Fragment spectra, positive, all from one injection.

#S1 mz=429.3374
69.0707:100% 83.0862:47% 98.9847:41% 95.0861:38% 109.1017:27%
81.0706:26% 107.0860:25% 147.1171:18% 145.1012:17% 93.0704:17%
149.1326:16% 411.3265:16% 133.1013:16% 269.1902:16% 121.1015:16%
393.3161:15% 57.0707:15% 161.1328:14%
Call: Neutral formula C28H44O3 ([M+H]+); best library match Ergosterol peroxide, SMILES CC(C)C(C)C=CC(C)C1CCC2C1(C)CCC1C23C=CC2(CC(O)CCC12C)OO3. Belongs to Lipids and lipid-like molecules / Steroids and steroid derivatives. RT = 7 s.
Annotated peaks: 57.0707 C4H9+; 69.0707 C5H9+; 81.0706 C6H9+; 83.0862 C6H11+; 93.0704 C7H9+; 95.0861 C7H11+; 107.0860 C8H11+; 109.1017 C8H13+; 121.1015 C9H13+; 133.1013 C10H13+; 145.1012 C11H13+; 147.1171 C11H15+; 161.1328 C12H17+; 269.1902 C19H25O+ (loss of C9H20O2); 393.3161 C28H41O+ (loss of 2 H2O); 411.3265 C28H43O2+ (loss of H2O)

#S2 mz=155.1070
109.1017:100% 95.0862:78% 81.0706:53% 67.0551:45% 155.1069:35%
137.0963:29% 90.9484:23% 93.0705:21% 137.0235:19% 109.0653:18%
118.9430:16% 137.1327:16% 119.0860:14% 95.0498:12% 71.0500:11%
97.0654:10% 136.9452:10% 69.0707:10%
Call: Level 3: C9H14O2 | [M+H]+ | FA 9:2 or isomer. RT = 600 s.
Annotated peaks: 67.0551 C5H7+ (loss of C4H8O2); 69.0707 C5H9+ (loss of C4H6O2); 71.0500 C4H7O+ (loss of C5H8O); 81.0706 C6H9+ (loss of C3H6O2); 93.0705 C7H9+ (loss of C2H6O2); 95.0498 C6H7O+ (loss of C3H8O); 95.0862 C7H11+ (loss of C2H4O2); 97.0654 C6H9O+ (loss of C3H6O); 109.0653 C7H9O+ (loss of C2H6O); 109.1017 C8H13+ (loss of CH2O2); 119.0860 C9H11+ (loss of 2 H2O); 137.0963 C9H13O+ (loss of H2O); 155.1069 precursor

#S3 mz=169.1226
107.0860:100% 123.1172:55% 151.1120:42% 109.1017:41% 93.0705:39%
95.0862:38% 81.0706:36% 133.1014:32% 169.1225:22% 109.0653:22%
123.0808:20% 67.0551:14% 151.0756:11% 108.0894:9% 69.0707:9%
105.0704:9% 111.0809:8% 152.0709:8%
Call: Level 3: C10H16O2 | [M+H]+ | Geranic acid or isomer | CC(C)=CCCC(C)=CC(=O)O. RT = 616 s.
Annotated peaks: 67.0551 C5H7+ (loss of C5H10O2); 69.0707 C5H9+ (loss of C5H8O2); 81.0706 C6H9+ (loss of C4H8O2); 93.0705 C7H9+ (loss of C3H8O2); 95.0862 C7H11+ (loss of C3H6O2); 105.0704 C8H9+ (loss of C2H8O2); 107.0860 C8H11+ (loss of C2H6O2); 109.0653 C7H9O+ (loss of C3H8O); 109.1017 C8H13+ (loss of C2H4O2); 111.0809 C7H11O+ (loss of C3H6O); 123.0808 C8H11O+ (loss of C2H6O); 123.1172 C9H15+ (loss of CH2O2); 133.1014 C10H13+ (loss of 2 H2O); 151.1120 C10H15O+ (loss of H2O); 169.1225 precursor

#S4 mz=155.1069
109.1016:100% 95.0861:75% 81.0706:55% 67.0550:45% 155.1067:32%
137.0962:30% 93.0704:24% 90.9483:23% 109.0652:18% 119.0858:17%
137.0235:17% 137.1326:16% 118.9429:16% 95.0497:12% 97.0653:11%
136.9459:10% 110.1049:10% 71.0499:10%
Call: Tentative: FA 9:2 (C9H14O2, [M+H]+). (fatty acid). RT = 622 s.
Annotated peaks: 67.0550 C5H7+ (loss of C4H8O2); 71.0499 C4H7O+ (loss of C5H8O); 81.0706 C6H9+ (loss of C3H6O2); 93.0704 C7H9+ (loss of C2H6O2); 95.0497 C6H7O+ (loss of C3H8O); 95.0861 C7H11+ (loss of C2H4O2); 97.0653 C6H9O+ (loss of C3H6O); 109.0652 C7H9O+ (loss of C2H6O); 109.1016 C8H13+ (loss of CH2O2); 119.0858 C9H11+ (loss of 2 H2O); 137.0962 C9H13O+ (loss of H2O); 155.1067 precursor

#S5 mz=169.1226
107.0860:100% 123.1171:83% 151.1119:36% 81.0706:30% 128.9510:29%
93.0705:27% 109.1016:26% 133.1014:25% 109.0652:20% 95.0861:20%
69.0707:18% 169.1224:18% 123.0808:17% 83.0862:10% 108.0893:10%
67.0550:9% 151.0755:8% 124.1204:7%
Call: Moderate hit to Geranic acid, CC(C)=CCCC(C)=CC(=O)O; C10H16O2 as [M+H]+. The formula is firmer than the structure. Class: Lipids and lipid-like molecules / Prenol lipids. RT = 1873 s.
Annotated peaks: 67.0550 C5H7+ (loss of C5H10O2); 69.0707 C5H9+ (loss of C5H8O2); 81.0706 C6H9+ (loss of C4H8O2); 83.0862 C6H11+ (loss of C4H6O2); 93.0705 C7H9+ (loss of C3H8O2); 95.0861 C7H11+ (loss of C3H6O2); 107.0860 C8H11+ (loss of C2H6O2); 109.0652 C7H9O+ (loss of C3H8O); 109.1016 C8H13+ (loss of C2H4O2); 123.0808 C8H11O+ (loss of C2H6O); 123.1171 C9H15+ (loss of CH2O2); 133.1014 C10H13+ (loss of 2 H2O); 151.1119 C10H15O+ (loss of H2O); 169.1224 precursor

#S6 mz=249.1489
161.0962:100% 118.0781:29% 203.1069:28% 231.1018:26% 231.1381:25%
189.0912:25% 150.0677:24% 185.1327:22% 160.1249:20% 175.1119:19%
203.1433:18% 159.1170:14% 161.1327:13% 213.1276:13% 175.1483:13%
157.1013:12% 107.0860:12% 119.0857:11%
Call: Tentative: parthenolide (C15H20O3, [M+H]+), C=C1C(=O)OC2C1CCC(C)=CCCC1(C)OC21, or a close isomer. The isomer Damsin (C=C1C(=O)OC2C1CCC(C)C1CCC(=O)C12C) fits about as well. RT = 1880 s.
Annotated peaks: 107.0860 C8H11+ (loss of C7H10O3); 119.0857 C9H11+ (loss of C6H10O3); 157.1013 C12H13+ (loss of C3H8O3); 159.1170 C12H15+ (loss of C3H6O3); 161.0962 C11H13O+ (loss of C4H8O2); 161.1327 C12H17+ (loss of C3H4O3); 175.1119 C12H15O+ (loss of C3H6O2); 175.1483 C13H19+ (loss of C2H2O3); 185.1327 C14H17+ (loss of CH2O2 + H2O); 189.0912 C12H13O2+ (loss of C3H8O); 203.1069 C13H15O2+ (loss of C2H6O); 203.1433 C14H19O+ (loss of CH2O2); 213.1276 C15H17O+ (loss of 2 H2O); 231.1381 C15H19O2+ (loss of H2O)

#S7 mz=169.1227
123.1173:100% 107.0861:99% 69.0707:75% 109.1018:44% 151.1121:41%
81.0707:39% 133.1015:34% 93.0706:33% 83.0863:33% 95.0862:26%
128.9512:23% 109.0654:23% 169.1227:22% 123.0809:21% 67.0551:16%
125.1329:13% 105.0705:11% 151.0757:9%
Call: Formula C10H16O2, ion [M+H]+. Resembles 6-[(2Z)-pent-2-en-1-yl]oxan-2-one (CCC=CCC1CCCC(=O)O1) but not peak for peak; possibly an isomer. (Organoheterocyclic compounds / Lactones). RT = 1923 s.
Annotated peaks: 67.0551 C5H7+ (loss of C5H10O2); 69.0707 C5H9+ (loss of C5H8O2); 81.0707 C6H9+ (loss of C4H8O2); 83.0863 C6H11+ (loss of C4H6O2); 93.0706 C7H9+ (loss of C3H8O2); 95.0862 C7H11+ (loss of C3H6O2); 105.0705 C8H9+ (loss of C2H8O2); 107.0861 C8H11+ (loss of C2H6O2); 109.0654 C7H9O+ (loss of C3H8O); 109.1018 C8H13+ (loss of C2H4O2); 123.0809 C8H11O+ (loss of C2H6O); 123.1173 C9H15+ (loss of CH2O2); 133.1015 C10H13+ (loss of 2 H2O); 151.1121 C10H15O+ (loss of H2O); 169.1227 precursor

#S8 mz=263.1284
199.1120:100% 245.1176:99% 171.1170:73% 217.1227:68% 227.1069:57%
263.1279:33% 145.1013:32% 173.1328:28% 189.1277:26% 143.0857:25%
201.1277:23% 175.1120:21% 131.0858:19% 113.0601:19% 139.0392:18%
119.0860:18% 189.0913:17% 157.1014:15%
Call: Level 3: C15H18O4 | [M+H]+ | Psilostachyin B or isomer | C=C1C(=O)OC2C1CCC(C)=C1CCC(=O)OC12C The isomer CC1C(=O)OC2C3=C(CO)C(=O)C=CC3(C)CCC12 fits about as well. (Lipids and lipid-like molecules / Prenol lipids). RT = 2013 s.
Annotated peaks: 119.0860 C9H11+ (loss of C6H8O4); 131.0858 C10H11+ (loss of C5H8O4); 143.0857 C11H11+ (loss of C4H8O4); 145.1013 C11H13+ (loss of C4H6O4); 157.1014 C12H13+ (loss of C3H6O4); 171.1170 C13H15+ (loss of C2H4O4); 173.1328 C13H17+ (loss of C2H2O4); 175.1120 C12H15O+ (loss of C3H4O3); 189.0913 C12H13O2+ (loss of C3H6O2); 189.1277 C13H17O+ (loss of C2H2O3); 199.1120 C14H15O+ (loss of CH2O2 + H2O); 201.1277 C14H17O+ (loss of CH2O3); 217.1227 C14H17O2+ (loss of CH2O2); 227.1069 C15H15O2+ (loss of 2 H2O); 245.1176 C15H17O3+ (loss of H2O); 263.1279 precursor

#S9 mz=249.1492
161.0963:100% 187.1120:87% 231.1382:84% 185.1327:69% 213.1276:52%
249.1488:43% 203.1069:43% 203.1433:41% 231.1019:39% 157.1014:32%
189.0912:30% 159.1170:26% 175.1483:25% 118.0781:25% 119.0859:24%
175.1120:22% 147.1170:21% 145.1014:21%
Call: [M+H]+ of C15H20O3. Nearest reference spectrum parthenolide, C=C1C(=O)OC2C1CCC(C)=CCCC1(C)OC21; the fit is partial, so an isomer is as likely. Could also be Damsin (C=C1C(=O)OC2C1CCC(C)C1CCC(=O)C12C). RT = 2032 s.
Annotated peaks: 119.0859 C9H11+ (loss of C6H10O3); 145.1014 C11H13+ (loss of C4H8O3); 147.1170 C11H15+ (loss of C4H6O3); 157.1014 C12H13+ (loss of C3H8O3); 159.1170 C12H15+ (loss of C3H6O3); 161.0963 C11H13O+ (loss of C4H8O2); 175.1120 C12H15O+ (loss of C3H6O2); 175.1483 C13H19+ (loss of C2H2O3); 185.1327 C14H17+ (loss of CH2O2 + H2O); 187.1120 C13H15O+ (loss of C2H6O2); 189.0912 C12H13O2+ (loss of C3H8O); 203.1069 C13H15O2+ (loss of C2H6O); 203.1433 C14H19O+ (loss of CH2O2); 213.1276 C15H17O+ (loss of 2 H2O); 231.1382 C15H19O2+ (loss of H2O); 249.1488 precursor

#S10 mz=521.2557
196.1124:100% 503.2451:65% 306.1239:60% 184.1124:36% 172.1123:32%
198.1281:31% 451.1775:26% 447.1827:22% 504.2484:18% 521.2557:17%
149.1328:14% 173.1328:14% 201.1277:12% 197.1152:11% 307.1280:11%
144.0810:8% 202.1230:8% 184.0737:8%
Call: [M+H]+ of C32H32N4O3; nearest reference CC1C(C)(C)N2c3ccccc3C3(O)CC4C(=O)N5C=CC(C)(C)c6[nH]c7ccccc7c6C=C5C(=O)N4C123, or a close isomer. RT = 2209 s.
Annotated peaks: 144.0810 C10H10N+; 172.1123 C12H14N+; 184.1124 C13H14N+; 196.1124 C14H14N+; 198.1281 C14H16N+; 202.1230 C13H16NO+; 306.1239 C18H16N3O2+; 447.1827 C28H23N4O2+ (loss of C4H10O); 451.1775 C27H23N4O3+ (loss of C5H10); 503.2451 C32H31N4O2+ (loss of H2O); 521.2557 precursor

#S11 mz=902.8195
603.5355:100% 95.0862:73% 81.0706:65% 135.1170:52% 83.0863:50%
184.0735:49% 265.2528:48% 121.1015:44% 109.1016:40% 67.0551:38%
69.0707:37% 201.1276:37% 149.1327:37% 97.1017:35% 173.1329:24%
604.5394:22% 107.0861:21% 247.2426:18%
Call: triacylglycerol; TG 54:3; C57H104O6; [M+NH4]+. RT = 2214 s.
Annotated peaks: 67.0551 C5H7+; 69.0707 C5H9+; 81.0706 C6H9+; 83.0863 C6H11+; 95.0862 C7H11+; 97.1017 C7H13+; 107.0861 C8H11+; 109.1016 C8H13+; 121.1015 C9H13+; 173.1329 C13H17+; 201.1276 C14H17O+; 247.2426 C18H31+; 265.2528 C18H33O+; 603.5355 C39H71O4+

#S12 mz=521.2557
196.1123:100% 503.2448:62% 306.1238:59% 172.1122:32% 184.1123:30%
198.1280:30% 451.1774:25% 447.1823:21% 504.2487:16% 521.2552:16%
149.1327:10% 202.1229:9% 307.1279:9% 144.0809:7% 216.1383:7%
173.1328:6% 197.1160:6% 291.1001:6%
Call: [M+H]+ of C32H32N4O3; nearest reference CC1C(C)(C)N2c3ccccc3C3(O)CC4C(=O)N5C=CC(C)(C)c6[nH]c7ccccc7c6C=C5C(=O)N4C123, or a close isomer. RT = 2231 s.
Annotated peaks: 144.0809 C10H10N+; 172.1122 C12H14N+; 184.1123 C13H14N+; 196.1123 C14H14N+; 198.1280 C14H16N+; 202.1229 C13H16NO+; 216.1383 C14H18NO+; 306.1238 C18H16N3O2+; 447.1823 C28H23N4O2+ (loss of C4H10O); 451.1774 C27H23N4O3+ (loss of C5H10); 503.2448 C32H31N4O2+ (loss of H2O); 521.2552 precursor

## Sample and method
Organism: Aspergillus aculeatus
Instrument: Q Exactive
Study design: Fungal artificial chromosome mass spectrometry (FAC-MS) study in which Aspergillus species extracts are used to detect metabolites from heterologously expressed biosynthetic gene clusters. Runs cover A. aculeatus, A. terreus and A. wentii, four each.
Study: FAC-MS A terreus
